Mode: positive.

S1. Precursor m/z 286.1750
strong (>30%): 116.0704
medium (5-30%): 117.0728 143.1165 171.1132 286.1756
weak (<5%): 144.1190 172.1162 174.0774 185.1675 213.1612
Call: Likely formula C13H23N3O4 ([M+H]+, ion C13H24N3O4+). Class: Carboxylic acids and derivatives. tR 0.9 min.
Peaks:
  m/z 116.0704 C5H10NO2+
  m/z 143.1165 C7H15N2O+
  m/z 171.1132 C8H15N2O2+
  m/z 286.1756 precursor
Ranked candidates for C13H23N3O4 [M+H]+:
  Gly-Leu-Pro, CC(C)CC(NC(=O)CN)C(=O)N1CCCC1C(=O)O, p=14%
  Ala-Val-Pro, CC(N)C(=O)NC(C(=O)N1CCCC1C(=O)O)C(C)C, p=9%
  Gly-Ile-Pro, CCC(C)C(NC(=O)CN)C(=O)N1CCCC1C(=O)O, p=6%
  CC(C)CC(N)C(=O)NCC(=O)N1CCCC1C(=O)O, p=6%
  Val-Ala-Pro, CC(NC(=O)C(N)C(C)C)C(=O)N1CCCC1C(=O)O, p=3%
  other, p=62%

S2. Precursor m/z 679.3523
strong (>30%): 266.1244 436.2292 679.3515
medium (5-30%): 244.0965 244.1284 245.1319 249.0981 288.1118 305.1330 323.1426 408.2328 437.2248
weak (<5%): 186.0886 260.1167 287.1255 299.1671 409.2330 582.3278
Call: Likely formula C29H46N10O9 ([M+H]+, ion C29H47N10O9+). Class: Polypeptides. tR 1.1 min.
Peaks:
  m/z 582.3278 C26H44N7O8+ (loss of C3H3N3O)
  m/z 679.3515 precursor
Ranked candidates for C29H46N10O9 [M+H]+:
  CC(C)CC(NC(=O)CNC(=O)C(CCC(N)=O)NC(=O)C(N)Cc1cnc[nH]1)C(=O)N1CCCC1C(=O)NC(CCC(N)=O)C(=O)O, p=46%
  CCC(C)C(NC(=O)CNC(=O)C(CCC(N)=O)NC(=O)C(N)Cc1cnc[nH]1)C(=O)N1CCCC1C(=O)NC(CCC(N)=O)C(=O)O (in silico), p=5%
  other, p=49%

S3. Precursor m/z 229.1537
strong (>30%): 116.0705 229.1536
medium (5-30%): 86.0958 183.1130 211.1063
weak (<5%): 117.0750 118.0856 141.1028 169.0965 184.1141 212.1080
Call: The ion is C11H21N2O3+. Class: Carboxylic acids and derivatives. Possibly formed in the source. tR 1.0 min.
Peaks:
  m/z 86.0958 C5H12N+
  m/z 116.0705 C5H10NO2+
  m/z 118.0856 C5H12NO2+
  m/z 141.1028 C7H13N2O+ (loss of C4H8O2)
  m/z 169.0965 C8H13N2O2+ (loss of C3H8O)
  m/z 183.1130 C9H15N2O2+ (loss of C2H6O)
  m/z 229.1536 precursor

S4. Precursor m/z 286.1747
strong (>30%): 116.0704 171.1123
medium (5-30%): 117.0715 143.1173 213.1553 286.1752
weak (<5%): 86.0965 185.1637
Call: Likely formula C13H23N3O4 ([M+H]+, ion C13H24N3O4+). Class: Carboxylic acids and derivatives. tR 0.8 min.
Peaks:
  m/z 116.0704 C5H10NO2+
  m/z 143.1173 C7H15N2O+
  m/z 171.1123 C8H15N2O2+
  m/z 185.1637 C10H21N2O+
  m/z 286.1752 precursor
Ranked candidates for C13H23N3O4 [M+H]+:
  Gly-Leu-Pro, CC(C)CC(NC(=O)CN)C(=O)N1CCCC1C(=O)O, p=14%
  Ala-Val-Pro, CC(N)C(=O)NC(C(=O)N1CCCC1C(=O)O)C(C)C, p=9%
  Gly-Ile-Pro, CCC(C)C(NC(=O)CN)C(=O)N1CCCC1C(=O)O, p=6%
  CC(C)CC(N)C(=O)NCC(=O)N1CCCC1C(=O)O, p=6%
  Val-Ala-Pro, CC(NC(=O)C(N)C(C)C)C(=O)N1CCCC1C(=O)O, p=3%
  other, p=62%

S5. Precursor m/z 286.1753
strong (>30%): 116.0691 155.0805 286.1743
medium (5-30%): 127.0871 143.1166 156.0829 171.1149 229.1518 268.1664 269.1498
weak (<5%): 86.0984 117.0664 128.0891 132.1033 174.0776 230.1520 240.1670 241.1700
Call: Likely formula C13H23N3O4 ([M+H]+, ion C13H24N3O4+). tR 1.1 min.
Peaks:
  m/z 116.0691 C5H10NO2+
  m/z 127.0871 C6H11N2O+
  m/z 132.1033 C6H14NO2+
  m/z 143.1166 C7H15N2O+
  m/z 155.0805 C7H11N2O2+
  m/z 229.1518 C11H21N2O3+ (loss of C2H3NO)
  m/z 230.1520 C10H20N3O3+ (loss of C3H4O)
  m/z 268.1664 C13H22N3O3+ (loss of H2O)
  m/z 269.1498 C13H21N2O4+ (loss of NH3)
  m/z 286.1743 precursor
Ranked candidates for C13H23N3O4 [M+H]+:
  Ile-Gly-Pro, CCC(C)C(N)C(=O)NCC(=O)N1CCCC1C(=O)O, p=13%
  CC(C)CC(N)C(=O)NCC(=O)N1CCCC1C(=O)O, p=9%
  Gly-Leu-Pro, CC(C)CC(NC(=O)CN)C(=O)N1CCCC1C(=O)O, p=3%
  other, p=75%

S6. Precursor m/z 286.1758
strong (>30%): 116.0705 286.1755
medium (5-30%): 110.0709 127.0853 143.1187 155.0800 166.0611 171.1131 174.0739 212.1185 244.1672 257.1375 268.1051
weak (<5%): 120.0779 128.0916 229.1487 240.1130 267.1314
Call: Likely formula C13H23N3O4 ([M+H]+, ion C13H24N3O4+). Class: Carboxylic acids and derivatives. tR 1.0 min.
Peaks:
  m/z 110.0709 C5H8N3+
  m/z 116.0705 C5H10NO2+
  m/z 127.0853 C6H11N2O+
  m/z 143.1187 C7H15N2O+
  m/z 155.0800 C7H11N2O2+
  m/z 171.1131 C8H15N2O2+
  m/z 174.0739 C7H12NO4+
  m/z 244.1672 C11H22N3O3+ (loss of C2H2O)
  m/z 286.1755 precursor
Ranked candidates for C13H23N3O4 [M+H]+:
  Gly-Leu-Pro, CC(C)CC(NC(=O)CN)C(=O)N1CCCC1C(=O)O, p=16%
  Gly-Ile-Pro, CCC(C)C(NC(=O)CN)C(=O)N1CCCC1C(=O)O, p=7%
  other, p=77%

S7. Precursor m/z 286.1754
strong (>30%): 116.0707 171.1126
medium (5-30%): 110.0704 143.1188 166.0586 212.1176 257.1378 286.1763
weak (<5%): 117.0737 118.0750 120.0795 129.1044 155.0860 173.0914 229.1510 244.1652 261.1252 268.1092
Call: Likely formula C13H23N3O4 ([M+H]+, ion C13H24N3O4+). Class: Carboxylic acids and derivatives. tR 0.9 min.
Peaks:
  m/z 110.0704 C5H8N3+
  m/z 116.0707 C5H10NO2+
  m/z 120.0795 C8H10N+
  m/z 143.1188 C7H15N2O+
  m/z 171.1126 C8H15N2O2+
  m/z 173.0914 C7H13N2O3+
  m/z 244.1652 C11H22N3O3+ (loss of C2H2O)
  m/z 286.1763 precursor
Ranked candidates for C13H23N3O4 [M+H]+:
  Gly-Leu-Pro, CC(C)CC(NC(=O)CN)C(=O)N1CCCC1C(=O)O, p=16%
  Gly-Ile-Pro, CCC(C)C(NC(=O)CN)C(=O)N1CCCC1C(=O)O, p=7%
  other, p=77%

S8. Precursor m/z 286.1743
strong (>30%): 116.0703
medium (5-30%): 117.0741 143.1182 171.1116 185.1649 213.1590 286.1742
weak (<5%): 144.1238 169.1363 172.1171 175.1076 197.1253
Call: Likely formula C13H23N3O4 ([M+H]+, ion C13H24N3O4+). tR 0.8 min.
Peaks:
  m/z 116.0703 C5H10NO2+
  m/z 143.1182 C7H15N2O+
  m/z 171.1116 C8H15N2O2+
  m/z 185.1649 C10H21N2O+
  m/z 213.1590 C11H21N2O2+ (loss of C2H3NO2)
  m/z 286.1742 precursor
Ranked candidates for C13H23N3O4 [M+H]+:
  Ala-Val-Pro, CC(N)C(=O)NC(C(=O)N1CCCC1C(=O)O)C(C)C, p=5%
  CC(C)CC(N)C(=O)NCC(=O)N1CCCC1C(=O)O, p=5%
  Gly-Leu-Pro, CC(C)CC(NC(=O)CN)C(=O)N1CCCC1C(=O)O, p=4%
  other, p=86%

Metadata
Organism: Staphylococcus epidermidis
Instrument: maXis
Study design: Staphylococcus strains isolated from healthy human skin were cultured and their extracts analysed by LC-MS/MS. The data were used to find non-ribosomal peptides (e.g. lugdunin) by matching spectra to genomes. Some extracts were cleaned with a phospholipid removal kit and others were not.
Extract: methanol
Setting: healthy human skin isolate
Material: bacterial culture supernatant extract
Medium: Tryptic Soy Broth
Data set: Staphylococcus healthy skin isolates
MassIVE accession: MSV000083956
